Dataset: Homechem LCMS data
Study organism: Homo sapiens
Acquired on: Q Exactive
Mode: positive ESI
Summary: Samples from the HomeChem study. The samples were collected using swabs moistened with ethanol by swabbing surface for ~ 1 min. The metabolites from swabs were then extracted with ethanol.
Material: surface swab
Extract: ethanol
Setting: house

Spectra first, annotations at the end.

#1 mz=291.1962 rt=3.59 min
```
81.0703 11 "C6H9+"
93.0702 12 "C7H9+"
95.0857 11 "C7H11+"
99.0443 56 "C5H7O2+"
105.0702 28 "C8H9+"
107.0858 16 "C8H11+"
109.0650 18 "C7H9O+"
109.1015 34 "C8H13+"
119.0858 32 "C9H11+"
121.1015 13
123.0807 14 "C8H11O+"
133.1015 32 "C10H13+"
135.0807 43
137.0964 34 "C9H13O+"
145.1015 31 "C11H13+"
147.1171 100 "C11H15+"
149.0965 11 "C10H13O+"
157.1015 11 "C12H13+"
163.1121 31 "C11H15O+"
173.1328 12 "C13H17+"
187.1122 11 "C13H15O+"
197.1329 10 "C15H17+ (loss of C3H10O3)"
205.1228 20 "C13H17O2+ (loss of C5H10O)"
215.1438 20 "C15H19O+ (loss of C3H8O2)"
233.1542 13 "C15H21O2+ (loss of C3H6O)"
255.1752 11 "C18H23O+ (loss of 2 H2O)"
273.1852 34 "C18H25O2+ (loss of H2O)"
291.1964 39 "precursor"
```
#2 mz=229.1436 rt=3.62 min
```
79.0545 4 "C6H7+"
81.0702 9 "C6H9+"
83.0496 3 "C5H7O+"
91.0543 2 "C7H7+"
93.0701 10 "C7H9+"
95.0857 5 "C7H11+"
97.0651 5 "C6H9O+"
97.1014 8 "C7H13+"
105.0701 2 "C8H9+"
107.0856 3 "C8H11+"
109.1014 6 "C8H13+"
111.1168 3 "C8H15+"
119.0855 3 "C9H11+"
121.1014 18
123.0805 2 "C8H11O+"
131.0857 2 "C10H11+ (loss of C2H10O4)"
139.1119 13 "C9H15O+ (loss of C3H6O3)"
143.0855 2 "C11H11+ (loss of CH10O4)"
145.1011 2 "C11H13+ (loss of CH8O4)"
159.1169 2
169.1016 2
171.1171 2
173.1179 2 "C9H17O3+ (loss of C3H4O)"
183.1169 2
187.1119 3
203.1275 2 "C10H19O4+ (loss of C2H2)"
211.1122 2
229.1435 100 "precursor"
```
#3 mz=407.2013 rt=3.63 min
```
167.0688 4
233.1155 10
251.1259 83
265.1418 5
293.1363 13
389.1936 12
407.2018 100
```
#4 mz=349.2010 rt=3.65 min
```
81.0702 3 "C6H9+"
85.0651 3 "C5H9O+"
93.0702 4 "C7H9+"
95.0857 3 "C7H11+"
97.0648 2 "C6H9O+"
99.0443 12 "C5H7O2+"
105.0702 3 "C8H9+"
107.0859 5 "C8H11+"
109.0651 12 "C7H9O+"
119.0858 4 "C9H11+"
121.1014 3
123.0806 5 "C8H11O+"
131.0857 3 "C10H11+"
133.1013 3 "C10H13+"
135.0807 5
137.0963 3 "C9H13O+"
145.1015 4 "C11H13+"
147.0808 2 "C10H11O+"
149.0964 5 "C10H13O+"
161.0962 3 "C11H13O+"
165.0915 5 "C10H13O2+"
183.1018 2 "C10H15O3+"
189.1279 2 "C13H17O+"
205.1225 3 "C13H17O2+"
233.1540 3 "C15H21O2+"
291.1578 3
331.1907 6 "C20H27O4+ (loss of H2O)"
349.1997 100 "precursor"
```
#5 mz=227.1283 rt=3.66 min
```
81.0703 23 "C6H9+"
85.0650 52 "C5H9O+"
93.0702 37 "C7H9+"
95.0494 54 "C6H7O+"
99.0443 20 "C5H7O2+"
105.0702 42 "C8H9+"
107.0857 52 "C8H11+"
109.0650 26 "C7H9O+"
109.1015 31 "C8H13+"
113.0599 23 "C6H9O2+"
119.0858 28 "C9H11+"
121.0652 37 "C8H9O+"
121.1014 46
123.0807 62 "C8H11O+"
125.0963 40
135.1170 27 "C10H15+ (loss of C2H4O4)"
137.0964 31 "C9H13O+ (loss of C3H6O3)"
145.1015 70 "C11H13+ (loss of CH6O4)"
149.0965 32 "C10H13O+ (loss of C2H6O3)"
151.1123 21 "C10H15O+ (loss of C2H4O3)"
163.1121 100 "C11H15O+ (loss of CH2O2 + H2O)"
167.0709 21 "C9H11O3+ (loss of C3H8O)"
167.1070 56 "C10H15O2+ (loss of C2H4O2)"
173.0964 50 "C12H13O+ (loss of 3 H2O)"
183.1020 91 "C10H15O3+ (loss of C2H4O)"
191.1068 78 "C12H15O2+ (loss of 2 H2O)"
209.1173 37 "C12H17O3+ (loss of H2O)"
227.1273 58 "precursor"
```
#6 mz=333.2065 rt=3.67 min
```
93.0702 39 "C7H9+"
95.0858 30 "C7H11+"
99.0443 56 "C5H7O2+"
105.0703 29 "C8H9+"
107.0858 42 "C8H11+"
109.0650 50 "C7H9O+"
111.0806 28 "C7H11O+"
119.0857 32 "C9H11+"
121.0651 30 "C8H9O+"
121.1013 24
123.0806 45 "C8H11O+"
125.0965 33
131.0857 27 "C10H11+"
133.1015 33 "C10H13+"
135.0807 48
145.1014 39 "C11H13+"
147.1173 24 "C11H15+"
149.0963 42 "C10H13O+"
157.1013 24 "C12H13+"
159.1171 30 "C12H15+"
161.0965 26 "C11H13O+"
165.0911 27 "C10H13O2+"
171.1175 23 "C13H15+"
175.1126 29 "C12H15O+"
189.1277 34 "C13H17O+"
205.1227 43 "C13H17O2+"
315.1957 42 "C20H27O3+ (loss of H2O)"
333.2063 100 "precursor"
```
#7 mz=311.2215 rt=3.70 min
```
81.0702 25 "C6H9+"
85.0650 24 "C5H9O+"
93.0700 35 "C7H9+"
95.0857 28 "C7H11+"
99.0442 26 "C5H7O2+"
99.0806 51 "C6H11O+"
105.0701 49 "C8H9+"
107.0857 100 "C8H11+"
109.1013 38 "C8H13+"
119.0857 35 "C9H11+"
123.0806 78 "C8H11O+"
125.0963 54
127.0755 27 "C7H11O2+"
127.1119 97 "C8H15O+"
133.1013 30 "C10H13+"
135.1170 27 "C10H15+"
137.0963 26 "C9H13O+"
147.1170 40 "C11H15+"
149.0964 38 "C10H13O+"
155.1069 53 "C9H15O2+"
165.1277 51 "C11H17O+"
171.1170 25 "C13H15+"
175.1484 56 "C13H19+"
189.1276 71
193.1589 64 "C13H21O+"
211.1696 50 "C13H23O2+"
275.2009 45 "C18H27O2+ (loss of 2 H2O)"
293.2106 38 "C18H29O3+ (loss of H2O)"
```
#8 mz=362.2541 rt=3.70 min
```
79.0546 5 "C6H7+"
81.0701 10 "C6H9+"
83.0494 43 "C5H7O+"
83.0859 6 "C6H11+"
85.0286 89 "C4H5O2+"
85.0651 30 "C5H9O+"
93.0701 10 "C7H9+"
95.0490 5 "C6H7O+"
95.0856 8 "C7H11+"
97.0651 6 "C6H9O+"
97.1014 32 "C7H13+"
99.0441 10 "C5H7O2+"
101.0599 54 "C5H9O2+"
105.0702 6 "C8H9+"
107.0857 67 "C8H11+"
109.0650 9 "C7H9O+"
109.1012 5 "C8H13+"
111.0805 5 "C7H11O+"
119.0854 5 "C9H11+"
123.0805 10 "C8H11O+"
125.0963 100
127.1121 5 "C8H15O+"
133.1014 7 "C10H13+"
135.0805 5
143.1068 94 "C8H15O2+"
151.1116 6 "C10H15O+"
173.1333 5 "C13H17+"
327.2161 11 "C18H31O5+ (loss of H2O + NH3)"
```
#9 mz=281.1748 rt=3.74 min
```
81.0701 23 "C6H9+"
93.0701 19 "C7H9+"
95.0493 16 "C6H7O+"
95.0857 22 "C7H11+"
97.0650 17 "C6H9O+"
99.0442 16 "C5H7O2+"
105.0703 18 "C8H9+"
107.0856 22 "C8H11+"
109.0649 26 "C7H9O+"
109.1013 18 "C8H13+"
111.0807 17 "C7H11O+"
119.0859 18 "C9H11+"
123.0806 21 "C8H11O+"
127.1118 100 "C8H15O+"
131.0856 21 "C10H11+"
135.0806 52
137.0961 22 "C9H13O+"
149.0962 23 "C10H13O+"
151.1119 23 "C10H15O+"
153.0913 36 "C9H13O2+"
155.1071 44 "C9H15O2+"
159.0806 28
177.0912 35 "C11H13O2+"
195.1018 61 "C11H15O3+ (loss of C5H10O)"
221.1536 20 "C14H21O2+ (loss of C2H4O2)"
245.1543 45 "C16H21O2+ (loss of 2 H2O)"
263.1643 39 "C16H23O3+ (loss of H2O)"
281.1738 83 "precursor"
```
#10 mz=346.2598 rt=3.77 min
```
85.0650 14 "C5H9O+"
93.0701 15 "C7H9+"
99.0442 19 "C5H7O2+"
99.0807 16 "C6H11O+"
105.0701 29 "C8H9+"
107.0857 49 "C8H11+"
109.1014 29 "C8H13+"
119.0857 16 "C9H11+"
123.0807 33 "C8H11O+"
125.0963 26
127.0757 14 "C7H11O2+"
127.1119 64 "C8H15O+"
133.1013 18 "C10H13+"
147.1170 14 "C11H15+"
149.0964 17 "C10H13O+"
151.1121 24 "C10H15O+"
155.1070 40 "C9H15O2+"
165.1277 26 "C11H17O+"
169.1223 16 "C10H17O2+"
175.1485 51 "C13H19+"
189.1277 38 "C13H17O+"
193.1590 89
207.1384 13
211.1696 100 "C13H23O2+"
257.1905 17 "C18H25O+ (loss of H11NO4)"
275.2011 55 "C18H27O2+ (loss of H9NO3)"
293.2115 56 "C18H29O3+ (loss of 2 H2O + NH3)"
311.2222 93 "C18H31O4+ (loss of H2O + NH3)"
```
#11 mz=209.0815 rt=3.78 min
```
91.0544 23 "C7H7+"
93.0337 26 "C6H5O+"
93.0701 24 "C7H9+"
95.0494 14 "C6H7O+"
95.0857 10 "C7H11+"
97.0650 13 "C6H9O+"
99.0442 9 "C5H7O2+"
103.0544 11 "C8H7+"
106.0415 56 "C7H6O+•"
107.0858 12 "C8H11+"
109.0649 9 "C7H9O+"
121.0650 73 "C8H9O+ (loss of C3H4O3)"
121.1013 11
123.0807 23 "C8H11O+ (loss of C3H2O3)"
125.0599 31 "C7H9O2+ (loss of C4H4O2)"
133.1014 13
134.0364 9
135.0807 12
149.0600 100 "C9H9O2+ (loss of C2H4O2)"
149.0963 12
151.1121 19
153.0912 20 "C9H13O2+ (loss of C2O2)"
163.1120 10
177.0549 40 "C10H9O3+ (loss of CH4O)"
181.0862 23 "C10H13O3+ (loss of CO)"
191.0707 9 "C11H11O3+ (loss of H2O)"
191.1434 8
209.0814 27 "precursor"
```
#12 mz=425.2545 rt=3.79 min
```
81.0701 6 "C6H9+"
83.0495 6 "C5H7O+"
85.0651 9 "C5H9O+"
93.0704 9 "C7H9+"
95.0493 9 "C6H7O+"
95.0859 7 "C7H11+"
97.0649 7 "C6H9O+"
99.0442 10 "C5H7O2+"
105.0701 6 "C8H9+"
107.0856 11 "C8H11+"
109.0650 15 "C7H9O+"
111.0807 10 "C7H11O+"
119.0857 8 "C9H11+"
121.1016 5
123.0806 12 "C8H11O+"
125.0961 13
133.1014 6 "C10H13+"
135.0805 7
137.0963 7 "C9H13O+"
149.0962 10 "C10H13O+"
153.0912 8 "C9H13O2+"
163.1120 6 "C11H15O+"
167.0704 18 "C9H11O3+"
223.1316 11
351.2155 20 "C20H31O5+ (loss of C3H6O2)"
367.2094 6
407.2436 6 "C23H35O6+ (loss of H2O)"
425.2562 100 "precursor"
```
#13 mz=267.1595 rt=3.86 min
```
81.0702 35 "C6H9+"
85.0650 40 "C5H9O+"
93.0701 42 "C7H9+"
95.0492 28 "C6H7O+"
95.0857 39 "C7H11+"
97.0650 66 "C6H9O+"
99.0442 30 "C5H7O2+"
105.0699 32 "C8H9+"
107.0857 52 "C8H11+"
109.0649 40 "C7H9O+"
111.0807 36 "C7H11O+"
119.0858 37 "C9H11+"
121.1013 34
123.0806 37 "C8H11O+"
125.0599 27 "C7H9O2+"
133.1014 34 "C10H13+"
145.1013 42 "C11H13+"
147.1170 38 "C11H15+"
149.0965 33 "C10H13O+"
163.1120 49 "C11H15O+"
181.1225 100 "C11H17O2+ (loss of C4H6O2)"
189.1278 27 "C13H17O+ (loss of C2H6O3)"
191.1069 30 "C12H15O2+ (loss of C3H8O2)"
209.1175 60 "C12H17O3+ (loss of C3H6O)"
231.1386 31 "C15H19O2+ (loss of 2 H2O)"
249.1490 47 "C15H21O3+ (loss of H2O)"
249.1855 30
267.1586 83 "precursor"
```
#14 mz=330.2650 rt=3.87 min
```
95.0857 14 "C7H11+"
113.0963 5 "C7H13O+"
128.1435 8 "C8H18N+"
130.1229 100 "C7H16NO+"
209.1175 5
295.2269 10 "C18H31O3+ (loss of H2O + NH3)"
330.2650 5 "precursor"
```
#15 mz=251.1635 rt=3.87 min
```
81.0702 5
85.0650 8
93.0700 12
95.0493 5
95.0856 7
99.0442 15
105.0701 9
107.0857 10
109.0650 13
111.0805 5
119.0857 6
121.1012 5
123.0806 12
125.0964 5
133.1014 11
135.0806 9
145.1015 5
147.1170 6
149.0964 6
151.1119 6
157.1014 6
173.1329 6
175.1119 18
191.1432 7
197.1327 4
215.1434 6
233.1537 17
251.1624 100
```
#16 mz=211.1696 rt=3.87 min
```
81.0702 11 "C6H9+"
83.0858 9 "C6H11+"
93.0700 15 "C7H9+"
95.0494 6 "C6H7O+"
95.0857 19 "C7H11+"
97.0649 8 "C6H9O+"
99.0442 100 "C5H7O2+"
105.0700 9 "C8H9+"
107.0857 19 "C8H11+"
109.0650 7 "C7H9O+"
109.1014 7 "C8H13+"
111.0806 5 "C7H11O+"
119.0857 20
123.0442 6
123.0805 9 "C8H11O+ (loss of C5H12O)"
123.1170 7 "C9H15+ (loss of C4H8O2)"
125.0965 7
133.1014 37 "C10H13+ (loss of C3H10O2)"
135.1170 73 "C10H15+ (loss of C3H8O2)"
137.0962 5 "C9H13O+ (loss of C4H10O)"
141.0912 18 "C8H13O2+ (loss of C5H10)"
147.1170 6 "C11H15+ (loss of C2H8O2)"
153.0914 9 "C9H13O2+ (loss of C4H10)"
153.1276 9 "C10H17O+ (loss of C3H6O)"
175.1484 41 "C13H19+ (loss of 2 H2O)"
193.1228 6
193.1590 9 "C13H21O+ (loss of H2O)"
211.1696 10 "precursor"
```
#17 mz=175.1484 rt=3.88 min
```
81.0702 10 "C6H9+ (loss of C7H10)"
91.0544 4 "C7H7+ (loss of C6H12)"
93.0701 4 "C7H9+ (loss of C6H10)"
95.0857 8 "C7H11+ (loss of C6H8)"
105.0701 16 "C8H9+ (loss of C5H10)"
107.0857 5 "C8H11+ (loss of C5H8)"
119.0857 44 "C9H11+ (loss of C4H8)"
133.1014 58 "C10H13+ (loss of C3H6)"
147.1170 12 "C11H15+ (loss of C2H4)"
175.1484 100 "precursor"
```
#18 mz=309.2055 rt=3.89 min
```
81.0701 19 "C6H9+"
83.0494 100 "C5H7O+"
93.0701 22 "C7H9+"
95.0494 16 "C6H7O+"
95.0857 24 "C7H11+"
99.0442 36 "C5H7O2+"
105.0700 19 "C8H9+"
107.0857 26 "C8H11+"
109.0649 23 "C7H9O+"
109.1014 15 "C8H13+"
111.0804 17 "C7H11O+"
119.0858 17 "C9H11+"
121.1014 20
123.0806 34 "C8H11O+"
125.0964 27
133.1013 17 "C10H13+"
135.0807 23
137.0965 14 "C9H13O+"
145.1014 17 "C11H13+"
147.1171 14 "C11H15+"
149.0964 31 "C10H13O+"
151.1121 19 "C10H15O+"
153.0913 19 "C9H13O2+"
163.1121 33 "C11H15O+"
205.1224 24 "C13H17O2+"
273.1854 19 "C18H25O2+ (loss of 2 H2O)"
291.1958 33 "C18H27O3+ (loss of H2O)"
309.2054 29 "precursor"
```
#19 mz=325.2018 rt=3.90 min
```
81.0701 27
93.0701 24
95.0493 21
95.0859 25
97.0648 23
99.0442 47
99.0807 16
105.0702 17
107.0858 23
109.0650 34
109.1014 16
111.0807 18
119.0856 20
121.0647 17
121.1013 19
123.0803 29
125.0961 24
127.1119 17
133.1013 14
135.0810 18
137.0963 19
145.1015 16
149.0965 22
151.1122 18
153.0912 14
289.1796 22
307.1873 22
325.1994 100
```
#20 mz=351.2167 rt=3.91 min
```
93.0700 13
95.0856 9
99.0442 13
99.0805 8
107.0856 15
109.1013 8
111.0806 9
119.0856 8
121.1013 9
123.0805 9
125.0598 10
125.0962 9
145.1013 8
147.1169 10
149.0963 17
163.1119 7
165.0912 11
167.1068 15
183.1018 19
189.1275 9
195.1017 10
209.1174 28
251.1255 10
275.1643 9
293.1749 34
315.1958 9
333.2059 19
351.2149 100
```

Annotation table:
1 (291.1962): Ion formula C18H27O3+; adduct and structure open. Confidence 1.00.
2 (229.1436): C12H21O4+; most likely C12H20O4 as [M+H]+. No structure assigned. Confidence 0.76.
3 (407.2013): No annotation.
4 (349.2010): Ion formula C20H29O5+; adduct and structure open.
5 (227.1283): Ion formula C12H19O4+; adduct and structure open. May be an in-source fragment.
6 (333.2065): Ion formula C20H29O4+; adduct and structure open.
7 (311.2215): Ion formula C18H31O4+; adduct and structure open. Confidence 1.00.
8 (362.2541): C18H36NO6+; most likely C18H32O6 as [M+NH4]+. No structure assigned.
9 (281.1748): Ion formula C16H25O4+; adduct and structure open.
10 (346.2598): C18H36NO5+; most likely C18H32O5 as [M+NH4]+. No structure assigned.
11 (209.0815): Ion formula C11H13O4+; adduct and structure open. Confidence 1.00.
12 (425.2545): The ion is best explained as C23H37O7+.
13 (267.1595): Ion formula C15H23O4+; adduct and structure open. Confidence 1.00.
14 (330.2650): Ion formula C18H36NO4+; adduct and structure open. Confidence 0.99.
15 (251.1635): No confident match or formula.
16 (211.1696): C13H23O2+; most likely C13H22O2 as [M+H]+. No structure assigned. Confidence 0.98.
17 (175.1484): Ion formula C13H19+; adduct and structure open.
Structure candidates for C13H20O [M+H-H2O]+, most likely first: 2,5,5-trimethyl-1,3,6,7-tetrahydronaphthalen-2-ol, CC1(O)CC=C2C(=CCCC2(C)C)C1: 12%; CC1=CC2=CC(O)CC(C)(C)C2CC1 (in silico): 3%; something else: 85%
18 (309.2055): C18H29O4+; most likely C18H28O4 as [M+H]+. No structure assigned. Confidence 0.81.
19 (325.2018): Not annotated.
20 (351.2167): Unassigned.
